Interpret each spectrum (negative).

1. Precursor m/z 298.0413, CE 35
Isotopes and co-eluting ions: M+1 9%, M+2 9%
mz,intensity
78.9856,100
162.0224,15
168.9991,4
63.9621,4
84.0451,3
Ion C9H16NO6S2-, likely [M-H]- of C9H17NO6S2; structure open. Likely class: Carboxylic acids and derivatives. Confidence 0.99. RT 2.0 min.
Peaks: 78.9856: CH3O2S-; 162.0224: C5H8NO3S-; 168.9991: C4H9O3S2-
Candidates for C9H17NO6S2 [M-H]-, with the chance of each: CC(=O)NC(CSCCC(O)S(C)(=O)=O)C(=O)O (in silico), p=0.13; something else, p=0.87

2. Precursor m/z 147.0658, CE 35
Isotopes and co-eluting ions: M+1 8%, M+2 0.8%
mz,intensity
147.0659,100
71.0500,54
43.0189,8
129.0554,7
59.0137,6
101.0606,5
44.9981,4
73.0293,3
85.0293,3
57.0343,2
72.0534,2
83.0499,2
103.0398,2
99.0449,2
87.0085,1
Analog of 2-hydroxyhexanedioic acid (O=C(O)CCCC(O)C(=O)O); mass difference -13.9793, +H2 -O. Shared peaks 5, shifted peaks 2. Formula C6H12O4, [M-H]-. The formula is firmer than the structure. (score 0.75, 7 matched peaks). RT 2.0 min.
Peaks: 43.0189: C2H3O-; 44.9981: CHO2-; 59.0137: C2H3O2- loss of C4H8O2; 71.0500: C4H7O- loss of C2H4O3; 99.0449: C5H7O2- loss of CH4O2; 101.0606: C5H9O2- loss of CH2O2; 129.0554: C6H9O3- loss of H2O; 147.0659: precursor

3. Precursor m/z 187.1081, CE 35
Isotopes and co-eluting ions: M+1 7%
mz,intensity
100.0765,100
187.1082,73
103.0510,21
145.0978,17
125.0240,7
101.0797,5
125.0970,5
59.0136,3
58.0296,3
Ion formula C8H15N2O3-; adduct and structure open. Likely class: Carboxylic acids and derivatives. Confidence 1.00. RT 2.0 min.
Peaks: 100.0765: C5H10NO- loss of C3H5NO2; 103.0510: C3H7N2O2- loss of C5H8O; 145.0978: C6H13N2O2- loss of C2H2O; 187.1082: precursor

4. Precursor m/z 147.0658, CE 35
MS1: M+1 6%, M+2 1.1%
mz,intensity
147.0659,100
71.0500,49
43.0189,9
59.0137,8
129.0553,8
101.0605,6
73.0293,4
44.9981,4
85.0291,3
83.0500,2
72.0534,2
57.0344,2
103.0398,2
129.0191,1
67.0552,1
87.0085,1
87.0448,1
Ion formula C6H11O4-; adduct and structure open. Confidence 1.00. RT 2.0 min.
Peaks: 43.0189: C2H3O-; 44.9981: CHO2-; 57.0344: C3H5O- loss of C3H6O3; 59.0137: C2H3O2- loss of C4H8O2; 71.0500: C4H7O- loss of C2H4O3; 73.0293: C3H5O2- loss of C3H6O2; 83.0500: C5H7O- loss of CH2O2 + H2O; 85.0291: C4H5O2- loss of C2H6O2; 101.0605: C5H9O2- loss of CH2O2; 129.0553: C6H9O3- loss of H2O; 147.0659: precursor

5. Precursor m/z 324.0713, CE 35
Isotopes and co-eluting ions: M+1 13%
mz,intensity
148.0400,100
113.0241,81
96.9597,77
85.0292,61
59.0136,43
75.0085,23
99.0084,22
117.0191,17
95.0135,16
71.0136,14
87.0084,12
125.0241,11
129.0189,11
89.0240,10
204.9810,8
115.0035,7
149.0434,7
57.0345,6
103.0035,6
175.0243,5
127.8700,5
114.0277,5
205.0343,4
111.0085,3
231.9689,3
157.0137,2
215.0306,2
Ion C14H14NO8-, likely [M-H]- of C14H15NO8; structure open. Likely class: Organooxygen compounds. Confidence 0.99. RT 2.0 min.
Peaks: 57.0345: C3H5O-; 59.0136: C2H3O2-; 71.0136: C3H3O2-; 75.0085: C2H3O3-; 85.0292: C4H5O2-; 87.0084: C3H3O3-; 89.0240: C3H5O3-; 95.0135: C5H3O2-; 99.0084: C4H3O3-; 103.0035: C3H3O4-; 113.0241: C5H5O3-; 115.0035: C4H3O4-; 117.0191: C4H5O4-; 125.0241: C6H5O3-; 129.0189: C5H5O4-; 148.0400: C8H6NO2-; 175.0243: C6H7O6-

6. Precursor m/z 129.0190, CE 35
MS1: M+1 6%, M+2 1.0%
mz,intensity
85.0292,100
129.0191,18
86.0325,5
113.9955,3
Ion C5H5O4-, likely [M-H]- of C5H6O4; structure open. Confidence 0.99. RT 2.0 min.
Peaks: 85.0292: C4H5O2- loss of CO2; 129.0191: precursor
Candidates for C5H6O4 [M-H]-, with the chance of each: Itaconic acid, C=C(CC(=O)O)C(=O)O, p=0.39; O=C1CCC(C(=O)O)O1, p=0.07; 3-hydroxy-4-oxopent-2-enoic acid, CC(=O)C(O)=CC(=O)O, p=0.07; something else, p=0.47

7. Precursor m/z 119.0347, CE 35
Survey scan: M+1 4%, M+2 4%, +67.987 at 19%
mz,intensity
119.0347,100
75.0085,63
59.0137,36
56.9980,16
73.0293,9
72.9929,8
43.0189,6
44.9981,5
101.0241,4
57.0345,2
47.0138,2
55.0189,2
Ion formula C4H7O4-; adduct and structure open. Likely class: Organooxygen compounds. Confidence 1.00. RT 2.0 min.
Peaks: 43.0189: C2H3O- loss of C2H4O3; 44.9981: CHO2- loss of C3H6O2; 56.9980: C2HO2- loss of C2H6O2; 59.0137: C2H3O2- loss of C2H4O2; 72.9929: C2HO3- loss of C2H6O; 73.0293: C3H5O2- loss of CH2O2; 75.0085: C2H3O3- loss of C2H4O; 101.0241: C4H5O3- loss of H2O; 119.0347: precursor

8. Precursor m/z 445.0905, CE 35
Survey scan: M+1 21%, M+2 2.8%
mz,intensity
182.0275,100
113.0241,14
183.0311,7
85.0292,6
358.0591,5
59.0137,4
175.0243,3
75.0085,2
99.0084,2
Ion C17H21N2O10S-, likely [M-H]- of C17H22N2O10S; structure open. Likely class: Carboxylic acids and derivatives. Confidence 0.98. RT 2.0 min.
Peaks: 85.0292: C4H5O2-; 113.0241: C5H5O3-; 182.0275: C8H8NO2S-; 358.0591: C14H16NO8S- loss of C3H5NO2

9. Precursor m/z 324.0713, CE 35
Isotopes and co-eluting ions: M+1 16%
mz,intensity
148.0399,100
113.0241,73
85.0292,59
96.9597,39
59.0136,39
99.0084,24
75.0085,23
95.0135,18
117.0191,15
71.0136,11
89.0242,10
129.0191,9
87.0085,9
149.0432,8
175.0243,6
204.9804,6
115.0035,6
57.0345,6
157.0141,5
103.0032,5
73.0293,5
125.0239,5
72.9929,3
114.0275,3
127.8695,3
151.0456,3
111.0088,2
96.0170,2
Ion C14H14NO8-, likely [M-H]- of C14H15NO8; structure open. Likely class: Organooxygen compounds. Confidence 0.99. RT 2.0 min.
Peaks: 57.0345: C3H5O-; 59.0136: C2H3O2-; 71.0136: C3H3O2-; 73.0293: C3H5O2-; 75.0085: C2H3O3-; 85.0292: C4H5O2-; 87.0085: C3H3O3-; 89.0242: C3H5O3-; 95.0135: C5H3O2-; 99.0084: C4H3O3-; 103.0032: C3H3O4-; 113.0241: C5H5O3-; 115.0035: C4H3O4-; 117.0191: C4H5O4-; 125.0239: C6H5O3-; 129.0191: C5H5O4-; 148.0399: C8H6NO2-; 157.0141: C6H5O5-; 175.0243: C6H7O6-

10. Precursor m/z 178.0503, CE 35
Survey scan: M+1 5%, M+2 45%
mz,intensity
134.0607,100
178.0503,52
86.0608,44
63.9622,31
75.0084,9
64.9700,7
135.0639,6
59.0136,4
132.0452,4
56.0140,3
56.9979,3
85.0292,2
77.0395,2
Ion formula C9H8NO3-; adduct and structure open. Confidence 1.00. RT 2.0 min.
Peaks: 59.0136: C2H3O2-; 75.0084: C2H3O3-; 134.0607: C8H8NO- loss of CO2; 178.0503: precursor

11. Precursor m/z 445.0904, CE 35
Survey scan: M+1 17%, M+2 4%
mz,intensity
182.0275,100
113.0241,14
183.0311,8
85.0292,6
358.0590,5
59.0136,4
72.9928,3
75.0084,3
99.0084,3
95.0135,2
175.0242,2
Ion C17H21N2O10S-, likely [M-H]- of C17H22N2O10S; structure open. Likely class: Carboxylic acids and derivatives. Confidence 0.98. RT 2.0 min.
Peaks: 59.0136: C2H3O2-; 85.0292: C4H5O2-; 113.0241: C5H5O3-; 182.0275: C8H8NO2S-; 358.0590: C14H16NO8S- loss of C3H5NO2

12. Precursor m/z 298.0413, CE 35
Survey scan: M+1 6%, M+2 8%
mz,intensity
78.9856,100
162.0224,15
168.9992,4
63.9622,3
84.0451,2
Ion C9H16NO6S2-, likely [M-H]- of C9H17NO6S2; structure open. Likely class: Carboxylic acids and derivatives. Confidence 0.99. RT 2.0 min.
Peaks: 78.9856: CH3O2S-; 162.0224: C5H8NO3S-; 168.9992: C4H9O3S2-
Candidates for C9H17NO6S2 [M-H]-, with the chance of each: CC(=O)NC(CSCCC(O)S(C)(=O)=O)C(=O)O (in silico), p=0.13; something else, p=0.87

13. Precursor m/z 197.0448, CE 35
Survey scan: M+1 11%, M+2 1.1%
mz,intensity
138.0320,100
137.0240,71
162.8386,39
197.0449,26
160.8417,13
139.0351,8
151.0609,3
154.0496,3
Ion formula C9H9O5-; adduct and structure open. Likely class: Phenols. Confidence 1.00. RT 2.0 min.
Peaks: 137.0240: C7H5O3- loss of C2H4O2; 138.0320: C7H6O3-•; 197.0449: precursor

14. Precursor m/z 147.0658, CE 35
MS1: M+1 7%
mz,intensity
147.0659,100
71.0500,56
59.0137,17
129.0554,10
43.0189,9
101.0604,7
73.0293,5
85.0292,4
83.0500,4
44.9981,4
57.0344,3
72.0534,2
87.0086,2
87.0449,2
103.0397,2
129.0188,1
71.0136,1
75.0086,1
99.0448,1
Ion formula C6H11O4-; adduct and structure open. Confidence 1.00. RT 2.0 min.
Peaks: 43.0189: C2H3O-; 44.9981: CHO2-; 57.0344: C3H5O- loss of C3H6O3; 59.0137: C2H3O2- loss of C4H8O2; 71.0500: C4H7O- loss of C2H4O3; 73.0293: C3H5O2- loss of C3H6O2; 83.0500: C5H7O- loss of CH2O2 + H2O; 85.0292: C4H5O2- loss of C2H6O2; 101.0604: C5H9O2- loss of CH2O2; 129.0554: C6H9O3- loss of H2O; 147.0659: precursor

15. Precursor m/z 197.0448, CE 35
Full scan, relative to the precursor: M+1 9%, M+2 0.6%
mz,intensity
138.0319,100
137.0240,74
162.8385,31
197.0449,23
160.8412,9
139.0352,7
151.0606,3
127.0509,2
Ion formula C9H9O5-; adduct and structure open. Likely class: Phenols. Confidence 1.00. RT 2.0 min.
Peaks: 137.0240: C7H5O3- loss of C2H4O2; 138.0319: C7H6O3-•; 197.0449: precursor

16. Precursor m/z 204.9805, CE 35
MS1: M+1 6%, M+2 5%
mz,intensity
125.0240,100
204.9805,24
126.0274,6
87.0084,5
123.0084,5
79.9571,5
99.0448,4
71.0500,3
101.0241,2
Ion C6H5O6S-, likely [M-H]- of C6H6O6S; structure open. Likely class: Organic sulfuric acids and derivatives. Confidence 0.99. RT 2.0 min.
Peaks: 87.0084: C3H3O3-; 125.0240: C6H5O3- loss of SO3; 204.9805: precursor
Candidates for C6H6O6S [M-H]-, with the chance of each: Pyrogallol-2-O-sulfate, O=S(=O)(O)Oc1c(O)cccc1O, p=0.06; 4-hydroxycatechol sulfate, O=S(=O)(O)Oc1cc(O)ccc1O, p=0.06; Pyrogallol-1-O-sulphate, O=S(=O)(O)Oc1cccc(O)c1O, p=0.04; (3,4-dihydroxyphenyl) hydrogen sulfate, O=S(=O)(O)Oc1ccc(O)c(O)c1 (in silico), p=0.04; something else, p=0.80

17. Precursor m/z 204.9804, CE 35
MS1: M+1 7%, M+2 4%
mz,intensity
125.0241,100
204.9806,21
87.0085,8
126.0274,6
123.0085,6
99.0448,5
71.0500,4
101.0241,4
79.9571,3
Ion C6H5O6S-, likely [M-H]- of C6H6O6S; structure open. Likely class: Organic sulfuric acids and derivatives. Confidence 0.99. RT 2.0 min.
Peaks: 87.0085: C3H3O3-; 125.0241: C6H5O3- loss of SO3; 204.9806: precursor
Candidates for C6H6O6S [M-H]-, with the chance of each: Pyrogallol-2-O-sulfate, O=S(=O)(O)Oc1c(O)cccc1O, p=0.06; 4-hydroxycatechol sulfate, O=S(=O)(O)Oc1cc(O)ccc1O, p=0.06; Pyrogallol-1-O-sulphate, O=S(=O)(O)Oc1cccc(O)c1O, p=0.04; (3,4-dihydroxyphenyl) hydrogen sulfate, O=S(=O)(O)Oc1ccc(O)c(O)c1 (in silico), p=0.04; something else, p=0.80

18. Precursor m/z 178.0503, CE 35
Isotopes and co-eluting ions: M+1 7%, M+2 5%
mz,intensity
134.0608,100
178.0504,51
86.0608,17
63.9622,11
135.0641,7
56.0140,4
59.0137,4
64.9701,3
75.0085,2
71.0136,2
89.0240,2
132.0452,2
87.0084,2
Ion formula C9H8NO3-; adduct and structure open. Confidence 1.00. RT 2.0 min.
Peaks: 56.0140: C2H2NO-; 59.0137: C2H3O2-; 134.0608: C8H8NO- loss of CO2; 178.0504: precursor

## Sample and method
Acquired on: Thermo Orbitrap Exploris 480
Study design: Urine metabolite profiling of men at baseline altitude and after a month at high altitude to find metabolic changes caused by hypobaric hypoxia.
Run type: pooled QC
This injection: chromatography: Reversed phase; ACQUITY UPLC HSS C18 (100 x 2.1mm,1.8um); material: Urine; sample source: Solvent Mixture
Study: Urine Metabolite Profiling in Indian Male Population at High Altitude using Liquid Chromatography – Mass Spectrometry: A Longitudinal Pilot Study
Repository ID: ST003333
